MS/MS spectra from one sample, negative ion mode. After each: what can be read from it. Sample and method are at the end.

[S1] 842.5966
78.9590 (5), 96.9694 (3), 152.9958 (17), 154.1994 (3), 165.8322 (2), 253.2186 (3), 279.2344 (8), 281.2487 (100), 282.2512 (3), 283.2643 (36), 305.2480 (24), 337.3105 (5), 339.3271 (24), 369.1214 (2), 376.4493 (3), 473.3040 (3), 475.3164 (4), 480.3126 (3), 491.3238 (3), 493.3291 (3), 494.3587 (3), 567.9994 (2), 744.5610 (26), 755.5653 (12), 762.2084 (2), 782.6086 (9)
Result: Lipid: PS 40:2 (C46H86NO10P, [M-H]-). Only the total of carbons and double bonds is known.
Annotated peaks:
78.9590: O3P-
152.9958: C3H6O5P-
281.2487: C18H33O2-
283.2643: C18H35O2-
305.2480: C20H33O2-
337.3105: C22H41O2-
339.3271: C22H43O2-

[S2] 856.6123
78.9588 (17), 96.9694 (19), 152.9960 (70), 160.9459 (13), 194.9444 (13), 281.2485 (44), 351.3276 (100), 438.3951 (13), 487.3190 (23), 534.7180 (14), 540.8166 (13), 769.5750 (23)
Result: Fragments are those of a phosphatidylserine. Mass fits PS 18:1_23:1, C47H88NO10P, as [M-H]-. Chain lengths come from the fragments; sn-positions and double-bond positions are open.
Annotated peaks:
78.9588: O3P-
96.9694: H2O4P-
152.9960: C3H6O5P-
281.2485: C18H33O2-
351.3276: C23H43O2-
438.3951: C27H52NO3-
487.3190: C26H48O6P-
769.5750: C44H82O8P- (loss of C3H5NO2)

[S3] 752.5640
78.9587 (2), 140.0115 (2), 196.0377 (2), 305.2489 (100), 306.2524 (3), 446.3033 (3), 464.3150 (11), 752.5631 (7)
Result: The ion is C43H79NO7P-. Class: Glycerophospholipids.
Annotated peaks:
305.2489: C20H33O2-
464.3150: C23H47NO6P-
752.5631: C43H79NO7P- precursor

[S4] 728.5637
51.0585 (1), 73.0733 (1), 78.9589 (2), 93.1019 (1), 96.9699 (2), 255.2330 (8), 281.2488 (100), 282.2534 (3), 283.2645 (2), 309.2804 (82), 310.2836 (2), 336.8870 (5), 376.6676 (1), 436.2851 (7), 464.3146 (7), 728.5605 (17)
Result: The ion is C41H79NO7P-.
Annotated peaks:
255.2330: C16H31O2-
281.2488: C18H33O2-
309.2804: C20H37O2-
436.2851: C21H43NO6P-
464.3146: C23H47NO6P-
728.5605: C41H79NO7P- precursor

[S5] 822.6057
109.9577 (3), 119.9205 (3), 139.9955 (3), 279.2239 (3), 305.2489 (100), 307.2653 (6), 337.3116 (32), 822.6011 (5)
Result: C47H85NO8P-; most likely C47H86NO8P as [M-H]-. No structure assigned. Class: Glycerophospholipids.
Annotated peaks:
305.2489: C20H33O2-
307.2653: C20H35O2-
337.3116: C22H41O2-
822.6011: C47H85NO8P- precursor

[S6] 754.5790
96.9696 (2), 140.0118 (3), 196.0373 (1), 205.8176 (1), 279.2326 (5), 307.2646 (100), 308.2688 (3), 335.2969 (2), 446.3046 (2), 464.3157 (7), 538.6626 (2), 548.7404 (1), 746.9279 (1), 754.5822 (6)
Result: The ion is C43H81NO7P-. Class: Glycerophospholipids.
Annotated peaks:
279.2326: C18H31O2-
307.2646: C20H35O2-
464.3157: C23H47NO6P-
754.5822: C43H81NO7P- precursor

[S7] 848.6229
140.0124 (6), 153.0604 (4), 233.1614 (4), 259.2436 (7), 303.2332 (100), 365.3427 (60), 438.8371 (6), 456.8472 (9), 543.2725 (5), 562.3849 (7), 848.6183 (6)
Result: PE 20:4_24:1, C49H88NO8P, [M-H]-; phosphatidylethanolamine by its class-specific fragments.
Annotated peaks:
140.0124: C2H7NO4P-
259.2436: C19H31-
303.2332: C20H31O2-
365.3427: C24H45O2-
848.6183: C49H87NO8P- precursor

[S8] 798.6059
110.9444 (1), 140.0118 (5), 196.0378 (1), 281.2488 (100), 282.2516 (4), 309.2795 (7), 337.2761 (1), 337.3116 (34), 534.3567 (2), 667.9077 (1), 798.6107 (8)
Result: Head-group and chain ions give phosphatidylethanolamine: PE 18:1_22:1, C45H86NO8P, [M-H]-. Double-bond positions are not determined.
Annotated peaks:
140.0118: C2H7NO4P-
281.2488: C18H33O2-
309.2795: C20H37O2-
337.3116: C22H41O2-
798.6107: C45H85NO8P- precursor

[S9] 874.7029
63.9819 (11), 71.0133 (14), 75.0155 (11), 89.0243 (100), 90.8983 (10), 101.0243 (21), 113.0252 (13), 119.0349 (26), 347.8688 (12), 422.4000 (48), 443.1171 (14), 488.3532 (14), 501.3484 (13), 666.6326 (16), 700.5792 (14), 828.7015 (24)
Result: C49H96NO11-; most likely C48H95NO9 as [M+HCOO]-. No structure assigned.
Annotated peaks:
71.0133: C3H3O2-
89.0243: C3H5O3-
101.0243: C4H5O3-
113.0252: C5H5O3-
119.0349: C4H7O4-
422.4000: C27H52NO2-
666.6326: C46H82O2-•

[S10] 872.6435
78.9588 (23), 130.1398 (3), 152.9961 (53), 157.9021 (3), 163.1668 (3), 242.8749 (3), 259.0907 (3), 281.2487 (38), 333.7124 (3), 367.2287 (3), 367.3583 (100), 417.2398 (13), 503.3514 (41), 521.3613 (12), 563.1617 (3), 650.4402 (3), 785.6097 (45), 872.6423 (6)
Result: Head-group and chain ions give phosphatidylserine: PS 18:1_24:0, C48H92NO10P, [M-H]-. Double-bond positions are not determined.
Annotated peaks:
78.9588: O3P-
152.9961: C3H6O5P-
281.2487: C18H33O2-
367.3583: C24H47O2-
417.2398: C21H38O6P-
503.3514: C27H52O6P-
521.3613: C27H54O7P-
872.6423: C48H91NO10P- precursor

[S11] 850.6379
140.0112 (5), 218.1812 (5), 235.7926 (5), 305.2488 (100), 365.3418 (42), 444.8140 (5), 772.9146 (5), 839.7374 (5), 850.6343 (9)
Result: phosphatidylethanolamine; PE 20:3_24:1; C49H90NO8P; [M-H]-. Chain lengths come from the fragments; sn-positions and double-bond positions are open.
Annotated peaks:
140.0112: C2H7NO4P-
305.2488: C20H33O2-
365.3418: C24H45O2-
850.6343: C49H89NO8P- precursor

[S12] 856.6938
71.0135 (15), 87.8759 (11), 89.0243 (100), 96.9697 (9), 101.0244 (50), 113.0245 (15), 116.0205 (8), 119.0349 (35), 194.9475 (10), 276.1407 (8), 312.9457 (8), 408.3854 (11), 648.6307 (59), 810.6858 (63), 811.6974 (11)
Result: The ion is C49H94NO10-.
Annotated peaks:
71.0135: C3H3O2-
89.0243: C3H5O3-
101.0244: C4H5O3-
113.0245: C5H5O3-
119.0349: C4H7O4-
276.1407: C19H18NO-
408.3854: C26H50NO2-
648.6307: C42H82NO3-
810.6858: C48H92NO8- (loss of CH2O2)

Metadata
Source: Homo sapiens
Acquired on: Thermo Q Exactive Orbitrap
Study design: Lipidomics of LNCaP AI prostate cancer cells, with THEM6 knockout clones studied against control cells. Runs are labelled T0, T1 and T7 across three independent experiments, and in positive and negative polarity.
Method: negative polarity, reversed-phase C18
Material: LNCaP AI cells
Strain: LNCaP AI
Extract: butanol-methanol (1:1)
Sample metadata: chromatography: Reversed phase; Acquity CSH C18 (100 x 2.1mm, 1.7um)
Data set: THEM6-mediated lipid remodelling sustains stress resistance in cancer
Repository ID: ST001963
